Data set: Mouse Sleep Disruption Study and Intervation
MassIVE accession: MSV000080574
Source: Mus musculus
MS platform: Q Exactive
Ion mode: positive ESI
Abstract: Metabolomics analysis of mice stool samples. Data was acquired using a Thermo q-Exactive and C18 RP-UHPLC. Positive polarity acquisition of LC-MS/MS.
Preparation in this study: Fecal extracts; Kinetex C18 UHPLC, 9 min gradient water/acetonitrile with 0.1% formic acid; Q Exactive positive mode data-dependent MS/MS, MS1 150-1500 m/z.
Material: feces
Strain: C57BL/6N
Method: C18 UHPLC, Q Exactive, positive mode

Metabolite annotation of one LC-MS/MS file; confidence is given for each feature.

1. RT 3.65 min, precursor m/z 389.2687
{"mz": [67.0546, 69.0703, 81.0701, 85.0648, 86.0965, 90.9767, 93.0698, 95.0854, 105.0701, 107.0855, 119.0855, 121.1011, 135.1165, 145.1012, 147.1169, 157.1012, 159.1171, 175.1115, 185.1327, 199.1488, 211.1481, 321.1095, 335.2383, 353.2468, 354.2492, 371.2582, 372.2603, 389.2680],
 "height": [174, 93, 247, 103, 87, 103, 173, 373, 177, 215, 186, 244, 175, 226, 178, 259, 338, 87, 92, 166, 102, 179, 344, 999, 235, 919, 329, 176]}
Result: The ion is C24H37O4+. Likely class: Steroids and steroid derivatives. (p = 1.00).
Peak assignments: m/z 67.0546 C5H7+; m/z 69.0703 C5H9+; m/z 81.0701 C6H9+; m/z 85.0648 C5H9O+; m/z 93.0698 C7H9+; m/z 95.0854 C7H11+; m/z 105.0701 C8H9+; m/z 107.0855 C8H11+; m/z 119.0855 C9H11+; m/z 121.1011 C9H13+; m/z 135.1165 C10H15+; m/z 145.1012 C11H13+; m/z 147.1169 C11H15+; m/z 157.1012 C12H13+; m/z 159.1171 C12H15+; m/z 175.1115 C12H15O+; m/z 185.1327 C14H17+; m/z 199.1488 C15H19+; m/z 211.1481 C16H19+; m/z 335.2383 C24H31O+; m/z 353.2468 C24H33O2+; m/z 371.2582 C24H35O3+; m/z 389.2680 precursor

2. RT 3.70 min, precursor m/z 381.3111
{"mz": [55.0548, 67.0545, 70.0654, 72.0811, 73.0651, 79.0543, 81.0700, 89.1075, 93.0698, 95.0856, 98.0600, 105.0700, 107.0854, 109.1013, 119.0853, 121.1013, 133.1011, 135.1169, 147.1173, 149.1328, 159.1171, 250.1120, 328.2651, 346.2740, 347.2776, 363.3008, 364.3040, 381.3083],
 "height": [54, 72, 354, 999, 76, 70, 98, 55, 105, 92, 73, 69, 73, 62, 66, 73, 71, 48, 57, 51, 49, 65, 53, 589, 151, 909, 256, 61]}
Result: Ion C22H41N2O3+, likely [M+H]+ of C22H40N2O3; structure open. (p = 0.89).
Peak assignments: m/z 55.0548 C4H7+; m/z 67.0545 C5H7+; m/z 70.0654 C4H8N+; m/z 72.0811 C4H10N+; m/z 73.0651 C4H9O+; m/z 79.0543 C6H7+; m/z 81.0700 C6H9+; m/z 89.1075 C4H13N2+; m/z 93.0698 C7H9+; m/z 95.0856 C7H11+; m/z 98.0600 C5H8NO+; m/z 105.0700 C8H9+; m/z 107.0854 C8H11+; m/z 109.1013 C8H13+; m/z 119.0853 C9H11+; m/z 121.1013 C9H13+; m/z 133.1011 C10H13+; m/z 135.1169 C10H15+; m/z 147.1173 C11H15+; m/z 149.1328 C11H17+; m/z 159.1171 C12H15+; m/z 328.2651 C22H34NO+; m/z 346.2740 C22H36NO2+; m/z 363.3008 C22H39N2O2+; m/z 381.3083 precursor
Possible structures for C22H40N2O3 [M+H]+ (probability): CCCCCC(O)C=CC1CCC(=O)C1CCCCC(=O)NCCCCN (in silico) (0.10); other (0.90)

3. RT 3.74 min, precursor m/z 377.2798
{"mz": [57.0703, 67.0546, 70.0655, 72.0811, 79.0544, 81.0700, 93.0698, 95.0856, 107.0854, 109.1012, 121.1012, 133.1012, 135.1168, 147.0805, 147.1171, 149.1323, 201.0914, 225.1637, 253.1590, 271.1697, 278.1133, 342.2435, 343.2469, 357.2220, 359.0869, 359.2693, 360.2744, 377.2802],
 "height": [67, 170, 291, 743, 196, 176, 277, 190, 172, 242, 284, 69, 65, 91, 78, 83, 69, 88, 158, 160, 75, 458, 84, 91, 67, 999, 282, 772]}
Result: The ion is C22H37N2O3+. (p = 0.99).
Peak assignments: m/z 57.0703 C4H9+; m/z 67.0546 C5H7+; m/z 70.0655 C4H8N+; m/z 72.0811 C4H10N+; m/z 79.0544 C6H7+; m/z 81.0700 C6H9+; m/z 93.0698 C7H9+; m/z 95.0856 C7H11+; m/z 107.0854 C8H11+; m/z 109.1012 C8H13+; m/z 121.1012 C9H13+; m/z 133.1012 C10H13+; m/z 135.1168 C10H15+; m/z 147.0805 C10H11O+; m/z 147.1171 C11H15+; m/z 149.1323 C11H17+; m/z 201.0914 C13H13O2+; m/z 342.2435 C22H32NO2+; m/z 359.2693 C22H35N2O2+; m/z 377.2802 precursor

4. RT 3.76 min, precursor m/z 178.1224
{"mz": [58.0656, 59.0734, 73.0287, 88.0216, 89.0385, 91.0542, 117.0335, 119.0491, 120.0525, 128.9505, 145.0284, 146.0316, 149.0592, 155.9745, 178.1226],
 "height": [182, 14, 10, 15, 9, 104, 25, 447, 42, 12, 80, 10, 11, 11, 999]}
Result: The ion is C11H16NO+. Likely class: Benzene and substituted derivatives. (p = 1.00).
Peak assignments: m/z 58.0656 C3H8N+; m/z 91.0542 C7H7+; m/z 119.0491 C8H7O+; m/z 178.1226 precursor
Possible structures for C11H16NO [M]+ (probability): (3-formylphenyl)methyl-trimethylazanium, C[N+](C)(C)Cc1cccc(C=O)c1 (0.34); (2-formylphenyl)methyl-trimethylazanium, C[N+](C)(C)Cc1ccccc1C=O (0.27); trimethyl(phenacyl)azanium, C[N+](C)(C)CC(=O)c1ccccc1 (0.16); (4-formylphenyl)methyl-trimethylazanium, C[N+](C)(C)Cc1ccc(C=O)cc1 (0.04); other (0.19)

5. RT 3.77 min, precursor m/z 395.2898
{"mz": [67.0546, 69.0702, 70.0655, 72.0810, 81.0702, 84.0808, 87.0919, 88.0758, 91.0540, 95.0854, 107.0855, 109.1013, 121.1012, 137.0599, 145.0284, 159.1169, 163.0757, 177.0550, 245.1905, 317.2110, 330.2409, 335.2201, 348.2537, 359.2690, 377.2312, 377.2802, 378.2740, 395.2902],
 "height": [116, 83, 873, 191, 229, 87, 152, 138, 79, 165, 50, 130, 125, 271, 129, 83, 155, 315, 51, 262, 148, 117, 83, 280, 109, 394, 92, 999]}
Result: The ion is C22H39N2O4+. (p = 0.96).
Peak assignments: m/z 67.0546 C5H7+; m/z 69.0702 C5H9+; m/z 70.0655 C4H8N+; m/z 72.0810 C4H10N+; m/z 81.0702 C6H9+; m/z 84.0808 C5H10N+; m/z 87.0919 C4H11N2+; m/z 88.0758 C4H10NO+; m/z 91.0540 C7H7+; m/z 95.0854 C7H11+; m/z 107.0855 C8H11+; m/z 109.1013 C8H13+; m/z 121.1012 C9H13+; m/z 137.0599 C8H9O2+; m/z 145.0284 C9H5O2+; m/z 159.1169 C12H15+; m/z 163.0757 C10H11O2+; m/z 177.0550 C10H9O3+; m/z 245.1905 C17H25O+; m/z 317.2110 C20H29O3+; m/z 330.2409 C21H32NO2+; m/z 335.2201 C20H31O4+; m/z 348.2537 C21H34NO3+; m/z 359.2690 C22H35N2O2+; m/z 377.2802 C22H37N2O3+; m/z 395.2902 precursor

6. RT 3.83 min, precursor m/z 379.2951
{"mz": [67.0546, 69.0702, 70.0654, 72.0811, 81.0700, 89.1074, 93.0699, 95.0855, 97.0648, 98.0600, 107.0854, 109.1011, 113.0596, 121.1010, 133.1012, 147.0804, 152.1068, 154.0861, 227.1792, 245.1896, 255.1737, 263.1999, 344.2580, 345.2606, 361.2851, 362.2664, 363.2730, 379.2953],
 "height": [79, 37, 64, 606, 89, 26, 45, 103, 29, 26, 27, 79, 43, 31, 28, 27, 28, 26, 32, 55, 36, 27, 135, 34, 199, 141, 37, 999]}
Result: The ion is C22H39N2O3+. (p = 0.98).
Peak assignments: m/z 67.0546 C5H7+; m/z 69.0702 C5H9+; m/z 70.0654 C4H8N+; m/z 72.0811 C4H10N+; m/z 81.0700 C6H9+; m/z 89.1074 C4H13N2+; m/z 93.0699 C7H9+; m/z 95.0855 C7H11+; m/z 97.0648 C6H9O+; m/z 98.0600 C5H8NO+; m/z 107.0854 C8H11+; m/z 109.1011 C8H13+; m/z 113.0596 C6H9O2+; m/z 121.1010 C9H13+; m/z 133.1012 C10H13+; m/z 147.0804 C10H11O+; m/z 152.1068 C9H14NO+; m/z 154.0861 C8H12NO2+; m/z 245.1896 C17H25O+; m/z 263.1999 C17H27O2+; m/z 344.2580 C22H34NO2+; m/z 361.2851 C22H37N2O2+; m/z 379.2953 precursor

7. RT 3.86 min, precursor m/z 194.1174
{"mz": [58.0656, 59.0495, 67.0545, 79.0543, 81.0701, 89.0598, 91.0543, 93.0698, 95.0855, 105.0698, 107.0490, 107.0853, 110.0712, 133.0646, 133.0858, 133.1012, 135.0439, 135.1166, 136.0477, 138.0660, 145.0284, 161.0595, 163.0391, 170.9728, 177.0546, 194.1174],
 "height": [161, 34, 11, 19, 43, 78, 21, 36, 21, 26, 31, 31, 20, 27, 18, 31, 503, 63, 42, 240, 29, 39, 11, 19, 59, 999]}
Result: The ion is C11H16NO2+. (p = 1.00).
Peak assignments: m/z 58.0656 C3H8N+; m/z 59.0495 C3H7O+; m/z 81.0701 C6H9+; m/z 91.0543 C7H7+; m/z 93.0698 C7H9+; m/z 95.0855 C7H11+; m/z 105.0698 C8H9+; m/z 107.0490 C7H7O+; m/z 107.0853 C8H11+; m/z 133.0646 C9H9O+; m/z 133.1012 C10H13+; m/z 135.0439 C8H7O2+; m/z 135.1166 C10H15+; m/z 194.1174 precursor
Possible structures for C11H16NO2 [M]+ (probability): (4-carboxyphenyl)methyl-trimethylazanium, C[N+](C)(C)Cc1ccc(C(=O)O)cc1 (0.15); other (0.85)

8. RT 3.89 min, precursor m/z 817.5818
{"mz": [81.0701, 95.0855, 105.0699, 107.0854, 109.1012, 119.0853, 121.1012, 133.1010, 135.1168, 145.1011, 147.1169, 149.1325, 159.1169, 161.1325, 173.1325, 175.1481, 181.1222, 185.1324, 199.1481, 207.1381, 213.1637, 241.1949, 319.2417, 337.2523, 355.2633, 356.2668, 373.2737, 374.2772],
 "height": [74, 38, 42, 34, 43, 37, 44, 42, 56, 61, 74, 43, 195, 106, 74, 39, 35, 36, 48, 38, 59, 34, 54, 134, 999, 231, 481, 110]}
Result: The ion is C48H81O10+. Likely class: Steroids and steroid derivatives. (p = 1.00).
Peak assignments: m/z 81.0701 C6H9+; m/z 105.0699 C8H9+; m/z 109.1012 C8H13+; m/z 121.1012 C9H13+; m/z 133.1010 C10H13+; m/z 135.1168 C10H15+; m/z 145.1011 C11H13+; m/z 147.1169 C11H15+; m/z 149.1325 C11H17+; m/z 159.1169 C12H15+; m/z 161.1325 C12H17+; m/z 173.1325 C13H17+; m/z 199.1481 C15H19+; m/z 213.1637 C16H21+; m/z 319.2417 C24H31+; m/z 337.2523 C24H33O+; m/z 355.2633 C24H35O2+; m/z 373.2737 C24H37O3+
Possible structures for C24H40O5 [2M+H]+ (probability): Muricholic acid, CC(CCC(=O)O)C1CCC2C3C(O)C(O)C4CC(O)CCC4(C)C3CCC12C (0.30); other (0.70)
